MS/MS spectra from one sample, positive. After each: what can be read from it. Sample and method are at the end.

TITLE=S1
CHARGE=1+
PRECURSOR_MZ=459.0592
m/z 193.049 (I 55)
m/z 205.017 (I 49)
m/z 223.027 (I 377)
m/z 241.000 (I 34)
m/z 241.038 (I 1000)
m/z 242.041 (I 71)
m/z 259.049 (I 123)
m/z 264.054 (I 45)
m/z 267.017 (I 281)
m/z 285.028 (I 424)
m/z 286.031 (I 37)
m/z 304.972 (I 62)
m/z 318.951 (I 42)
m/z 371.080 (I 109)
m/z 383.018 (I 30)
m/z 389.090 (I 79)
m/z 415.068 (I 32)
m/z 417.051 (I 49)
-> Unknown. RT = 1.5 min

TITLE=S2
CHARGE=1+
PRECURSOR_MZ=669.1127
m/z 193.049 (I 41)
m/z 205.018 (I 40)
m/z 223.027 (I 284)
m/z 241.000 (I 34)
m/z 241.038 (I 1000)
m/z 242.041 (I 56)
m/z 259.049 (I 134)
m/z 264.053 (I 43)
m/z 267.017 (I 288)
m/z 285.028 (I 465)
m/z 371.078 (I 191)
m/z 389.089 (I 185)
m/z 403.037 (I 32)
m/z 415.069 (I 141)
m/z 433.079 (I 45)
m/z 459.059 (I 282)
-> No annotation. RT = 1.6 min

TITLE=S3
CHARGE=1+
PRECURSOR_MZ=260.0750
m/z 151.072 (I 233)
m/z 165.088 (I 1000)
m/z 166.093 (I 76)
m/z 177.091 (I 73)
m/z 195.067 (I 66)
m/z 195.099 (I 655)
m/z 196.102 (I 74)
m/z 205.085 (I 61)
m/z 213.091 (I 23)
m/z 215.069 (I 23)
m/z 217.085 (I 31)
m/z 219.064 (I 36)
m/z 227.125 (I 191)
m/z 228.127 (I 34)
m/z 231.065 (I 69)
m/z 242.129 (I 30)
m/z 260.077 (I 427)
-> No annotation. RT = 1.6 min

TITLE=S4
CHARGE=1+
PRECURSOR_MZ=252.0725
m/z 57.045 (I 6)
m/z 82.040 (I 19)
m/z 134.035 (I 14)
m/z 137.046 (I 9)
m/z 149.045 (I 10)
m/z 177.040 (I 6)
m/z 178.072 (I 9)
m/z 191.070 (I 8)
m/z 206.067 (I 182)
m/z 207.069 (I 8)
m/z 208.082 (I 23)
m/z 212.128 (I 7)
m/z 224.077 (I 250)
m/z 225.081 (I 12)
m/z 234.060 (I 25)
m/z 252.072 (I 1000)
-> Ion formula C9H10N5O4+; adduct and structure open. Estimated probability 1.00. RT = 2.0 min.
Assigned peaks: 82.040: C3H4N3+ | 134.035: C6H4N3O+ | 149.045: C6H5N4O+ | 206.067: C8H8N5O2+ (CH2O2 lost) | 208.082: C8H10N5O2+ (CO2 lost) | 224.077: C8H10N5O3+ (CO lost) | 252.072: C9H10N5O4+ (precursor)

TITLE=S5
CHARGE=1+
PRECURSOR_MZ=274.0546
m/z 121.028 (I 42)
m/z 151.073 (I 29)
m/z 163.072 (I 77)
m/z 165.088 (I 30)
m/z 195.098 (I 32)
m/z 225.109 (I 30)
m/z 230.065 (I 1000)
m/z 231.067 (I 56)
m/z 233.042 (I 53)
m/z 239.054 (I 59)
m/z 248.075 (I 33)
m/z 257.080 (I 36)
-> Ion C9H9N5NaO4+, likely [M+Na]+ of C9H9N5O4; structure open. This ion alone may not settle the call. Estimated probability 0.91. RT = 2.0 min.
Assigned peaks: 230.065: C8H9N5NaO2+ (CO2 lost)

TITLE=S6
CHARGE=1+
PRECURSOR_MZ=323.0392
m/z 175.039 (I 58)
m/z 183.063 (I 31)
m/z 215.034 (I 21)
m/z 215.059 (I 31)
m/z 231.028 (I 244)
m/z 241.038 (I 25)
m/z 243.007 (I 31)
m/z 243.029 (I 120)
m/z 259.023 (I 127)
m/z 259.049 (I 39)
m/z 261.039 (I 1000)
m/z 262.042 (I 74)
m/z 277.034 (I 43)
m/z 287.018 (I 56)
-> Ion C14H11O9+, likely [M+H]+ of C14H10O9; structure open. Estimated probability 0.98. RT = 2.1 min.
Assigned peaks: 175.039: C10H7O3+ | 231.028: C12H7O5+ (C2H4O4 lost) | 243.029: C13H7O5+ (CH4O4 lost) | 259.023: C13H7O6+ (CH2O2 + H2O lost) | 261.039: C13H9O6+ (CH2O3 lost) | 277.034: C13H9O7+ (CH2O2 lost)

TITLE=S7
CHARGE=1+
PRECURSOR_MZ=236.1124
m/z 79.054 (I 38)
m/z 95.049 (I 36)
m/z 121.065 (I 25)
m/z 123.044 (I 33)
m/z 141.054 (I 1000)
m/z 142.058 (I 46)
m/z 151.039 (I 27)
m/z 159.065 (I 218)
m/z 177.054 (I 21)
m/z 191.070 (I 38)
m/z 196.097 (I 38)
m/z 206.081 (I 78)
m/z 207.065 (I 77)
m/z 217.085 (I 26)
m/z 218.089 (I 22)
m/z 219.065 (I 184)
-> Ion C9H18NO6+, likely [M+NH4]+ of C9H14O6; structure open. Estimated probability 0.97. RT = 2.1 min.
Assigned peaks: 141.054: C7H9O3+ (C2H9NO3 lost) | 159.065: C7H11O4+ (C2H7NO2 lost)

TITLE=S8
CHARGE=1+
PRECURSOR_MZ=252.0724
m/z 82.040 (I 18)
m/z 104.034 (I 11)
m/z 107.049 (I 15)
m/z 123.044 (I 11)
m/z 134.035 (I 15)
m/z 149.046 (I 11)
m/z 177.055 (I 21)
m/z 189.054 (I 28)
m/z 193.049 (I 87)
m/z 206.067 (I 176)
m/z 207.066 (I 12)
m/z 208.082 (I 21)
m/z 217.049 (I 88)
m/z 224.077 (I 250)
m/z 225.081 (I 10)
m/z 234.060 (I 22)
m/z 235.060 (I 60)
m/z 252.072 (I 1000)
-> Ion C9H10N5O4+, likely [M+H]+ of C9H9N5O4; structure open. Estimated probability 0.95. RT = 2.4 min.
Assigned peaks: 82.040: C3H4N3+ | 104.034: C3H6NO3+ | 134.035: C6H4N3O+ | 149.046: C6H5N4O+ | 206.067: C8H8N5O2+ (CH2O2 lost) | 208.082: C8H10N5O2+ (CO2 lost) | 224.077: C8H10N5O3+ (CO lost) | 252.072: C9H10N5O4+ (precursor)

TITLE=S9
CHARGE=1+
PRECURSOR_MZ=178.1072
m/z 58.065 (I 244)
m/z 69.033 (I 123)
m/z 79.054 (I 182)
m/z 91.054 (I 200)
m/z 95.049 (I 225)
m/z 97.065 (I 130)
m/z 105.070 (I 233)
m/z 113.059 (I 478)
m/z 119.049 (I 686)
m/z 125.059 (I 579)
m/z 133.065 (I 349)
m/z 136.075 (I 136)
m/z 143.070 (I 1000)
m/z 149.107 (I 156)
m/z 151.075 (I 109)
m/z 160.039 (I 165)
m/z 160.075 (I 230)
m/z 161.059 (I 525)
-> Ion formula C7H16NO4+; adduct and structure open. Estimated probability 1.00. RT = 2.6 min.
Assigned peaks: 69.033: C4H5O+ | 79.054: C6H7+ (CH9NO4 lost) | 95.049: C6H7O+ (CH9NO3 lost) | 97.065: C6H9O+ (CH7NO3 lost) | 113.059: C6H9O2+ (CH7NO2 lost) | 125.059: C7H9O2+ (2 H2O + NH3 lost) | 143.070: C7H11O3+ (H2O + NH3 lost)

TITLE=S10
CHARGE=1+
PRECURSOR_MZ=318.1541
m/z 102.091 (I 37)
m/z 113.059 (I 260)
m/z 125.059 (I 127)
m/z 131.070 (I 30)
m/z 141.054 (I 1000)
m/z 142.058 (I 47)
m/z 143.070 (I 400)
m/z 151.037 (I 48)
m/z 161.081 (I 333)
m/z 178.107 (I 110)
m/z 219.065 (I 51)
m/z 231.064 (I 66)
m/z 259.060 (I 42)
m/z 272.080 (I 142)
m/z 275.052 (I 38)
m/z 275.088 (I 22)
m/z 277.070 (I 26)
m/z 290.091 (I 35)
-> Ion C14H24NO7+, likely [M+NH4]+ of C14H20O7; structure open. Estimated probability 0.99. RT = 2.6 min.
Assigned peaks: 113.059: C6H9O2+ | 125.059: C7H9O2+ | 141.054: C7H9O3+ | 143.070: C7H11O3+ | 161.081: C7H13O4+ | 178.107: C7H16NO4+ | 219.065: C12H11O4+ (C2H13NO3 lost)

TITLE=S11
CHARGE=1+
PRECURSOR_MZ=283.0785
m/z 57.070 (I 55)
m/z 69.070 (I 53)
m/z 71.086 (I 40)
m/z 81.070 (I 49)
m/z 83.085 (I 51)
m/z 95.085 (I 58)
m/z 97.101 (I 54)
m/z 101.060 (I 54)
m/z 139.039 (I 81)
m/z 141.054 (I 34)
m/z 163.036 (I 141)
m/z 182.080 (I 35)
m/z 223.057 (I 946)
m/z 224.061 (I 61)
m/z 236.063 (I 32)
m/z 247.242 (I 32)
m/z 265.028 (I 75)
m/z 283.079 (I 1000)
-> Ion C11H16NaO7+, likely [M+Na]+ of C11H16O7; structure open. Estimated probability 0.97. RT = 2.7 min.
Assigned peaks: 57.070: C4H9+ | 69.070: C5H9+ | 71.086: C5H11+ | 81.070: C6H9+ | 83.085: C6H11+ | 95.085: C7H11+ | 97.101: C7H13+ | 101.060: C5H9O2+ | 139.039: C7H7O3+ | 163.036: C7H8NaO3+ | 223.057: C9H12NaO5+ (C2H4O2 lost) | 283.079: C11H16NaO7+ (precursor)

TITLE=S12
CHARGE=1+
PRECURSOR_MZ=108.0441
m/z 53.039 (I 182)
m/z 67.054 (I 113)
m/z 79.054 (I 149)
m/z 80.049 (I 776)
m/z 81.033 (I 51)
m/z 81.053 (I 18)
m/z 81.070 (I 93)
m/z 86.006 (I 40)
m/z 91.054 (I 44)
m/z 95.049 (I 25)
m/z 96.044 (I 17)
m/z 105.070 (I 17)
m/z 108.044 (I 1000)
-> Ion formula C6H6NO+; adduct and structure open. Estimated probability 0.92. RT = 2.7 min.
Assigned peaks: 53.039: C4H5+ (C2HNO lost) | 80.049: C5H6N+ (CO lost) | 81.033: C5H5O+ (HCN lost) | 108.044: C6H6NO+ (precursor)

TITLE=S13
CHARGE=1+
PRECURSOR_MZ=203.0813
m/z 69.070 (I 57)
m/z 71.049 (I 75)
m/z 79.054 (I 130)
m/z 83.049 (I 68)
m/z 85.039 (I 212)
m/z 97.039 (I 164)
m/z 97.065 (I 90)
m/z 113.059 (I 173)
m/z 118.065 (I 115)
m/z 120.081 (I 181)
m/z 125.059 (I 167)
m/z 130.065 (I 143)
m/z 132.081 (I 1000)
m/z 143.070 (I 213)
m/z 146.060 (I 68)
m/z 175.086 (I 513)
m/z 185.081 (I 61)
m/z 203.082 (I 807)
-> Ion formula C11H11N2O2+; adduct and structure open. Estimated probability 0.99. RT = 2.8 min.
Assigned peaks: 71.049: C4H7O+ | 79.054: C6H7+ | 83.049: C5H7O+ | 85.039: C3H5N2O+ | 97.039: C4H5N2O+ | 118.065: C8H8N+ (C3H3NO2 lost) | 120.081: C8H10N+ (C3HNO2 lost) | 125.059: C7H9O2+ (C4H2N2 lost) | 130.065: C9H8N+ (C2H3NO2 lost) | 132.081: C9H10N+ (C2HNO2 lost) | 146.060: C9H8NO+ (C2H3NO lost) | 175.086: C10H11N2O+ (CO lost) | 203.082: C11H11N2O2+ (precursor)

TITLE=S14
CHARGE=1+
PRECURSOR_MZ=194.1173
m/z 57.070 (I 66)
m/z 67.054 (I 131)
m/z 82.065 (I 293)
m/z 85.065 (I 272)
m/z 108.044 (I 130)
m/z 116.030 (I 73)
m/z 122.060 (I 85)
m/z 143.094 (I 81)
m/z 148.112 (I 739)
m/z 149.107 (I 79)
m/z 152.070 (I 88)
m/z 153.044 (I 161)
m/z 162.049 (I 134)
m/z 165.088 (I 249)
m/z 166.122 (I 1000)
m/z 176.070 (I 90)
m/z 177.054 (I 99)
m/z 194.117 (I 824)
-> Ion formula C11H16NO2+; adduct and structure open. Estimated probability 0.99. RT = 2.8 min.
Assigned peaks: 57.070: C4H9+ | 67.054: C5H7+ | 82.065: C5H8N+ | 85.065: C5H9O+ | 108.044: C6H6NO+ (C5H10O lost) | 122.060: C7H8NO+ (C4H8O lost) | 148.112: C10H14N+ (CH2O2 lost) | 152.070: C8H10NO2+ (C3H6 lost) | 166.122: C10H16NO+ (CO lost) | 194.117: C11H16NO2+ (precursor)

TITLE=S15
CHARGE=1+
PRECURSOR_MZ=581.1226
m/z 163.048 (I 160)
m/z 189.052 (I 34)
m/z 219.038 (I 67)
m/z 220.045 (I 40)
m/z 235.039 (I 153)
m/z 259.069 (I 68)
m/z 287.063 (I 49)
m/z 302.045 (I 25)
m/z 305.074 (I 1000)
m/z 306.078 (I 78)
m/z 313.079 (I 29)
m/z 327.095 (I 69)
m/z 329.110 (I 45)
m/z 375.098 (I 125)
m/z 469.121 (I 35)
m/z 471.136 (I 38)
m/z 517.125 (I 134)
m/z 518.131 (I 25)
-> No annotation. RT = 2.8 min

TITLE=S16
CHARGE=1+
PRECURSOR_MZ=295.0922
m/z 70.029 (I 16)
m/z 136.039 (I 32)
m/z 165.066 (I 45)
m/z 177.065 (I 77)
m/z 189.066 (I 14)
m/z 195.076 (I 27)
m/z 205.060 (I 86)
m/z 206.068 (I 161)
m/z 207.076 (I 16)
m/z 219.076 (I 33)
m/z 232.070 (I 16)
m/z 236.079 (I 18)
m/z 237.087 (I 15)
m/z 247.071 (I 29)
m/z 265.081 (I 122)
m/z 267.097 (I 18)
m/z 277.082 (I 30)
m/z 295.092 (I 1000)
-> Ion formula probably C13H15N2O6+. Estimated probability 0.78. RT = 2.8 min.
Assigned peaks: 70.029: C3H4NO+ | 136.039: C7H6NO2+ | 165.066: C8H9N2O2+ | 177.065: C9H9N2O2+ | 189.066: C10H9N2O2+ | 195.076: C9H11N2O3+ | 205.060: C10H9N2O3+ (C3H6O3 lost) | 206.068: C10H10N2O3+• | 207.076: C10H11N2O3+ (C3H4O3 lost) | 219.076: C11H11N2O3+ (C2H4O3 lost) | 236.079: C11H12N2O4+• | 237.087: C11H13N2O4+ (C2H2O2 lost) | 247.071: C12H11N2O4+ (CH4O2 lost) | 265.081: C12H13N2O5+ (CH2O lost) | 267.097: C12H15N2O5+ (CO lost) | 277.082: C13H13N2O5+ (H2O lost) | 295.092: C13H15N2O6+ (precursor)

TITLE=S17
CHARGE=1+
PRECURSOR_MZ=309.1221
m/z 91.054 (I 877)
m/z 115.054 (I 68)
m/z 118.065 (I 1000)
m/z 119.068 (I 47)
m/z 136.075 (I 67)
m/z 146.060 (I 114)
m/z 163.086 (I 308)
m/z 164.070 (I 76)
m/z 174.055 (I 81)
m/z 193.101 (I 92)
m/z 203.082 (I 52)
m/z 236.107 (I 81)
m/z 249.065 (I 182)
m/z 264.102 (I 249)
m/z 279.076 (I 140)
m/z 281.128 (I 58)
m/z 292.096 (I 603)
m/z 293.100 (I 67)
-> Ion C18H17N2O3+, likely [M+H]+ of C18H16N2O3; structure open. Estimated probability 0.96. RT = 2.9 min.
Assigned peaks: 91.054: C7H7+ | 115.054: C9H7+ | 118.065: C8H8N+ | 136.075: C8H10NO+ | 146.060: C9H8NO+ | 163.086: C9H11N2O+ | 164.070: C9H10NO2+ | 174.055: C10H8NO2+ | 193.101: C15H13+ | 203.082: C11H11N2O2+ | 236.107: C16H14NO+ (C2H3NO2 lost) | 249.065: C15H9N2O2+ (C3H8O lost) | 264.102: C17H14NO2+ (CH3NO lost) | 279.076: C16H11N2O3+ (C2H6 lost) | 281.128: C17H17N2O2+ (CO lost) | 292.096: C18H14NO3+ (NH3 lost)

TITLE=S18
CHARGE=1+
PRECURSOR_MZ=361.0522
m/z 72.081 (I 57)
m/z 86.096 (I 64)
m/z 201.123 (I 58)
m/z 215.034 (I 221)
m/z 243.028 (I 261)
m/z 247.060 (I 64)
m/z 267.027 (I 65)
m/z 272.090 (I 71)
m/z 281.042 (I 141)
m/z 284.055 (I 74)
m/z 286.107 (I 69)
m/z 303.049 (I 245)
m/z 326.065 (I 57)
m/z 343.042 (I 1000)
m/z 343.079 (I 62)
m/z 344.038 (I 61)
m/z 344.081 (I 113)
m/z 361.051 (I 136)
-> Ion C15H14NaO9+, likely [M+Na]+ of C15H14O9; structure open. Estimated probability 0.97. RT = 2.9 min.
Assigned peaks: 215.034: C12H7O4+ | 243.028: C13H7O5+ | 247.060: C13H11O5+ | 267.027: C13H8NaO5+ (C2H6O4 lost) | 281.042: C14H10NaO5+ (CH4O4 lost) | 303.049: C15H11O7+ (H3NaO2 lost) | 343.042: C15H12NaO8+ (H2O lost) | 361.051: C15H14NaO9+ (precursor)

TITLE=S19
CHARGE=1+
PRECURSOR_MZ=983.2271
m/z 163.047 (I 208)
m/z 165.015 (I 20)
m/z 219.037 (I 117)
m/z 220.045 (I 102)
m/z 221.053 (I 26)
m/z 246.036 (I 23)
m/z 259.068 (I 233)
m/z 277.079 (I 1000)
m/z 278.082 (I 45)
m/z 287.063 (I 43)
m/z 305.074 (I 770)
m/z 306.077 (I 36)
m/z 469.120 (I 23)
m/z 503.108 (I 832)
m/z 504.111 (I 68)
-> Unknown. RT = 3.0 min

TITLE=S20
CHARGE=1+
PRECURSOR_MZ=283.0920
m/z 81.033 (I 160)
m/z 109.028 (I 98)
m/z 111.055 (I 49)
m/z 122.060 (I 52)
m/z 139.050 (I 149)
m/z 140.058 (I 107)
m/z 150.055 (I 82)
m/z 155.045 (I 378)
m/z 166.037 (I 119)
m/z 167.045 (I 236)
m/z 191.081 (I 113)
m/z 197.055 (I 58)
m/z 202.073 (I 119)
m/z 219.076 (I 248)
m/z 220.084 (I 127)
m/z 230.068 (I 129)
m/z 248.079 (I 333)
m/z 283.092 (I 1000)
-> Ion formula probably C12H15N2O6+. Estimated probability 0.78. RT = 3.0 min.
Assigned peaks: 81.033: C5H5O+ | 109.028: C6H5O2+ | 111.055: C5H7N2O+ | 122.060: C7H8NO+ | 139.050: C6H7N2O2+ | 140.058: C6H8N2O2+• | 150.055: C8H8NO2+ | 155.045: C6H7N2O3+ | 166.037: C7H6N2O3+• | 167.045: C7H7N2O3+ | 191.081: C10H11N2O2+ (C2H4O4 lost) | 197.055: C8H9N2O4+ (C4H6O2 lost) | 202.073: C11H10N2O2+• | 219.076: C11H11N2O3+ (CH2O2 + H2O lost) | 220.084: C11H12N2O3+• | 230.068: C12H10N2O3+• | 248.079: C12H12N2O4+• | 283.092: C12H15N2O6+ (precursor)

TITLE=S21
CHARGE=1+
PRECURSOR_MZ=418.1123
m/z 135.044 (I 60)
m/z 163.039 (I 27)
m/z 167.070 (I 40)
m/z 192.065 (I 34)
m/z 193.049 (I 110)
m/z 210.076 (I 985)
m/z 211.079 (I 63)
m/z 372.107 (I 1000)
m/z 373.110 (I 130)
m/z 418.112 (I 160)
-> Ion C20H20NO9+, likely [M+H]+ of C20H19NO9; structure open. Estimated probability 0.99. RT = 3.0 min.
Assigned peaks: 135.044: C8H7O2+ | 193.049: C10H9O4+ | 210.076: C10H12NO4+ | 372.107: C19H18NO7+ (CH2O2 lost) | 418.112: C20H20NO9+ (precursor)

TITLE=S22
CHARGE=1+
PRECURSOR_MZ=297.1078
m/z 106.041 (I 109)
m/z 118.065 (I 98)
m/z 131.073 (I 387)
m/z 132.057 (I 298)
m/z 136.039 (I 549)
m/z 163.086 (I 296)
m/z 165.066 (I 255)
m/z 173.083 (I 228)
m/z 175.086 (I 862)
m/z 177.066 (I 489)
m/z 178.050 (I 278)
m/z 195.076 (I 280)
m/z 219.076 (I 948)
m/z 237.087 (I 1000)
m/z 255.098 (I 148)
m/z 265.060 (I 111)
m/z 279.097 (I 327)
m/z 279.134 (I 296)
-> Ion C13H17N2O6+, likely [M+H]+ of C13H16N2O6; structure open. Estimated probability 0.98. RT = 3.0 min.
Ranked candidates for C13H16N2O6 [M+H]+: 0.60 Corynecin IV, CC(=O)NC(CO)C(OC(C)=O)c1ccc([N+](=O)[O-])cc1 | 0.40 none of these
Assigned peaks: 106.041: C7H6O+• | 118.065: C8H8N+ | 131.073: C9H9N+• | 132.057: C9H8O+• | 136.039: C7H6NO2+ | 163.086: C9H11N2O+ | 165.066: C8H9N2O2+ | 173.083: C11H11NO+• | 175.086: C10H11N2O+ | 177.066: C9H9N2O2+ | 178.050: C9H8NO3+ | 195.076: C9H11N2O3+ | 219.076: C11H11N2O3+ (C2H6O3 lost) | 237.087: C11H13N2O4+ (C2H4O2 lost) | 255.098: C11H15N2O5+ (C2H2O lost) | 279.097: C13H15N2O5+ (H2O lost)

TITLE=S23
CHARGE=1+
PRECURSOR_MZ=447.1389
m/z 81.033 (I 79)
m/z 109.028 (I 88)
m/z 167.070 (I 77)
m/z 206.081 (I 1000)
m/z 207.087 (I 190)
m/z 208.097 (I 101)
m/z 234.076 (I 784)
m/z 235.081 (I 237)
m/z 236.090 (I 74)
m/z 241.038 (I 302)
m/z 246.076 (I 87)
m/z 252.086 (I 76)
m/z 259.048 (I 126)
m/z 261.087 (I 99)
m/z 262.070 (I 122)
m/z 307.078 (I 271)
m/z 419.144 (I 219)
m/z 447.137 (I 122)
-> Ion C21H23N2O9+, likely [M+H]+ of C21H22N2O9; structure open. Estimated probability 0.96. RT = 3.1 min.
Ranked candidates for C21H22N2O9 [M+H]+: 0.33 Trichodermamide C, COc1ccc2cc(N(C)C(=O)C3=NOC4C(O)C=CC(O)C4(O)C3)c(=O)oc2c1OC | 0.09 COc1ccc(C=C2C(=O)N3OC4C(O)C=CC5OC3(CC54O)C(=O)N2C)c(O)c1OC (in silico) | 0.58 none of these
Assigned peaks: 81.033: C5H5O+ | 109.028: C6H5O2+ | 167.070: C9H11O3+ | 206.081: C11H12NO3+ | 208.097: C11H14NO3+ | 234.076: C12H12NO4+ | 246.076: C13H12NO4+ | 252.086: C12H14NO5+ | 261.087: C13H13N2O4+ | 262.070: C13H12NO5+ | 419.144: C20H23N2O8+ (CO lost) | 447.137: C21H23N2O9+ (precursor)

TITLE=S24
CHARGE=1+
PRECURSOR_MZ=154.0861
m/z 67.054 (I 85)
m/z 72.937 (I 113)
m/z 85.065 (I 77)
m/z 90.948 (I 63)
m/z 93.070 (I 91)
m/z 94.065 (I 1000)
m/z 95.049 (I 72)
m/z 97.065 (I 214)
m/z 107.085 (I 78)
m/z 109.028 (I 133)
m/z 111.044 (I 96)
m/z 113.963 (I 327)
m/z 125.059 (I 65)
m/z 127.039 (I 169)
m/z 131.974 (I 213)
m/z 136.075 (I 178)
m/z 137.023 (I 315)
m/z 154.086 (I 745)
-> Ion C8H12NO2+, likely [M+H]+ of C8H11NO2; structure open. Estimated probability 0.91. RT = 3.1 min.
Assigned peaks: 67.054: C5H7+ (C3H5NO2 lost) | 85.065: C5H9O+ (C3H3NO lost) | 93.070: C7H9+ (CH3NO2 lost) | 94.065: C6H8N+ (C2H4O2 lost) | 95.049: C6H7O+ (C2H5NO lost) | 97.065: C6H9O+ (C2H3NO lost) | 109.028: C6H5O2+ (C2H7N lost) | 111.044: C6H7O2+ (C2H5N lost) | 125.059: C7H9O2+ (CH3N lost) | 136.075: C8H10NO+ (H2O lost) | 154.086: C8H12NO2+ (precursor)

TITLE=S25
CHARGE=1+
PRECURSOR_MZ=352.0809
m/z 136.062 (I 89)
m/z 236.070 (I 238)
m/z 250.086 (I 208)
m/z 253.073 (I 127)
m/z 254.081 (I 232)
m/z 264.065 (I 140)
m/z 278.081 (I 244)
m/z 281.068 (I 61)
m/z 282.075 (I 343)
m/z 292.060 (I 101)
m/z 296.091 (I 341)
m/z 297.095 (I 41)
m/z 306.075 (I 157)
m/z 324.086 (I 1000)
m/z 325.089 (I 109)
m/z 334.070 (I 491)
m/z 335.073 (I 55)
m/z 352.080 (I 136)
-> Ion formula C19H14NO6+; adduct and structure open. Estimated probability 0.99. RT = 3.1 min.
Assigned peaks: 236.070: C15H10NO2+ | 250.086: C16H12NO2+ | 253.073: C15H11NO3+• | 254.081: C15H12NO3+ (C4H2O3 lost) | 264.065: C16H10NO3+ (C3H4O3 lost) | 278.081: C17H12NO3+ (C2H2O3 lost) | 282.075: C16H12NO4+ (C3H2O2 lost) | 292.060: C17H10NO4+ (C2H4O2 lost) | 296.091: C17H14NO4+ (C2O2 lost) | 306.075: C18H12NO4+ (CH2O2 lost) | 324.086: C18H14NO5+ (CO lost) | 334.070: C19H12NO5+ (H2O lost) | 352.080: C19H14NO6+ (precursor)

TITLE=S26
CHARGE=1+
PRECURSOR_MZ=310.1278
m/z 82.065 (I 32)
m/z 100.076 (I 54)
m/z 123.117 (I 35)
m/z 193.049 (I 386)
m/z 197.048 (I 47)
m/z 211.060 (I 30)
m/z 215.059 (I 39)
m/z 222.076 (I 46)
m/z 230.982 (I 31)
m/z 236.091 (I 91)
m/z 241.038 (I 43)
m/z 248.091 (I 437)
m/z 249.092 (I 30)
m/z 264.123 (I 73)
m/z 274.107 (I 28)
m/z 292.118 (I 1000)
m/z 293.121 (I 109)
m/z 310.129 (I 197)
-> Ion C15H20NO6+, likely [M+H]+ of C15H19NO6; structure open. Estimated probability 0.94. RT = 3.1 min.
Ranked candidates for C15H19NO6 [M+H]+: 0.13 COc1c(O)c(C)c2c(c1O)CN(CCCCC(=O)O)C2=O (in silico) | 0.03 COc1c(C)c2c(c(O)c1O)CN(CCCCC(=O)O)C2=O (in silico) | 0.84 none of these
Assigned peaks: 100.076: C5H10NO+ | 193.049: C10H9O4+ | 222.076: C11H12NO4+ (C4H8O2 lost) | 236.091: C12H14NO4+ (C3H6O2 lost) | 248.091: C13H14NO4+ (C2H6O2 lost) | 264.123: C14H18NO4+ (CH2O2 lost) | 292.118: C15H18NO5+ (H2O lost) | 310.129: C15H20NO6+ (precursor)

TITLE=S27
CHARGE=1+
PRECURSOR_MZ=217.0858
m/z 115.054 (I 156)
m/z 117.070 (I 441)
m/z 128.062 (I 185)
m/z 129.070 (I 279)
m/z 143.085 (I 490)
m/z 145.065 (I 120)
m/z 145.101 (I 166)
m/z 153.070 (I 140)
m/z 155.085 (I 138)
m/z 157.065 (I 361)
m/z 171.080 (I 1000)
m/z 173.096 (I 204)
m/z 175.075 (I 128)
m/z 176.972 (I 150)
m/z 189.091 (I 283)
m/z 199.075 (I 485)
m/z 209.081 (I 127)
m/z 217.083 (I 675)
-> No confident match or formula. RT = 3.2 min

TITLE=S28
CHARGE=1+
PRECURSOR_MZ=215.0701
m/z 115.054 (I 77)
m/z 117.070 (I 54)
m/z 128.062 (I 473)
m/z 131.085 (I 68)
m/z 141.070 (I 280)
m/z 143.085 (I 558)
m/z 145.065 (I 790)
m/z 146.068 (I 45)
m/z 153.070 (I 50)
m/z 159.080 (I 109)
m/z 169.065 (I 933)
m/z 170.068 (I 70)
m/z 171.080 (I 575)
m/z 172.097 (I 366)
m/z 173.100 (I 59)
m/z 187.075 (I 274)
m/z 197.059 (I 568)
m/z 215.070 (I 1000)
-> Ion formula C13H11O3+; adduct and structure open. Estimated probability 1.00. RT = 3.2 min.
Assigned peaks: 115.054: C9H7+ | 117.070: C9H9+ (C4H2O3 lost) | 128.062: C10H8+• | 131.085: C10H11+ (C3O3 lost) | 141.070: C11H9+ (C2H2O3 lost) | 143.085: C11H11+ (C2O3 lost) | 145.065: C10H9O+ (C3H2O2 lost) | 153.070: C12H9+ (CH2O3 lost) | 159.080: C11H11O+ (C2O2 lost) | 169.065: C12H9O+ (CH2O2 lost) | 171.080: C12H11O+ (CO2 lost) | 187.075: C12H11O2+ (CO lost) | 197.059: C13H9O2+ (H2O lost) | 215.070: C13H11O3+ (precursor)

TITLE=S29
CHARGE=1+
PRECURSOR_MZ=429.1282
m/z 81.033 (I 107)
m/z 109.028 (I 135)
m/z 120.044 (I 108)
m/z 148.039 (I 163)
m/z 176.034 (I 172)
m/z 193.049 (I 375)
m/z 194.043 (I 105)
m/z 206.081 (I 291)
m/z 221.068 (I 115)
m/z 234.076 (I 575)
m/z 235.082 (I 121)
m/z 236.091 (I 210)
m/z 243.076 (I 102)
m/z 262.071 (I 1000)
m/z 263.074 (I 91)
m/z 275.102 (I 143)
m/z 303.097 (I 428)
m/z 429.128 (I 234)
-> Ion C21H21N2O8+, likely [M+H]+ of C21H20N2O8; structure open. Likely class: Coumarins and derivatives. Estimated probability 0.93. RT = 3.3 min.
Ranked candidates: 0.18 COc1ccc2cc(N(C)C(=O)C3=NOC4C5OC5C=CC4(O)C3)c(=O)oc2c1OC as [M+H]+ | 0.05 Trichodermamide C, COc1ccc2cc(N(C)C(=O)C3=NOC4C(O)C=CC(O)C4(O)C3)c(=O)oc2c1OC as [M+H-H2O]+ | 0.03 COc1ccc2cc(N(C)C(=O)C3=NOC4C=CC5OC5C4(O)C3)c(=O)oc2c1OC as [M+H]+ | 0.74 none of these
Assigned peaks: 81.033: C5H5O+ | 109.028: C6H5O2+ | 120.044: C7H6NO+ | 148.039: C8H6NO2+ | 176.034: C9H6NO3+ | 193.049: C10H9O4+ | 206.081: C11H12NO3+ | 221.068: C11H11NO4+• | 234.076: C12H12NO4+ | 236.091: C12H14NO4+ | 243.076: C13H11N2O3+ | 262.071: C13H12NO5+ | 275.102: C14H15N2O4+ | 303.097: C15H15N2O5+ | 429.128: C21H21N2O8+ (precursor)

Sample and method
Study organism: Alternaria
Instrument: Q Exactive
Material: fungal culture extract
Extract: ethyl acetate
Method: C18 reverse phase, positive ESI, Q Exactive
Time: 3 weeks
Data set: Chemical and Genetic Fungal Diversity
Keywords: LCMS, ALTERNARIA
MassIVE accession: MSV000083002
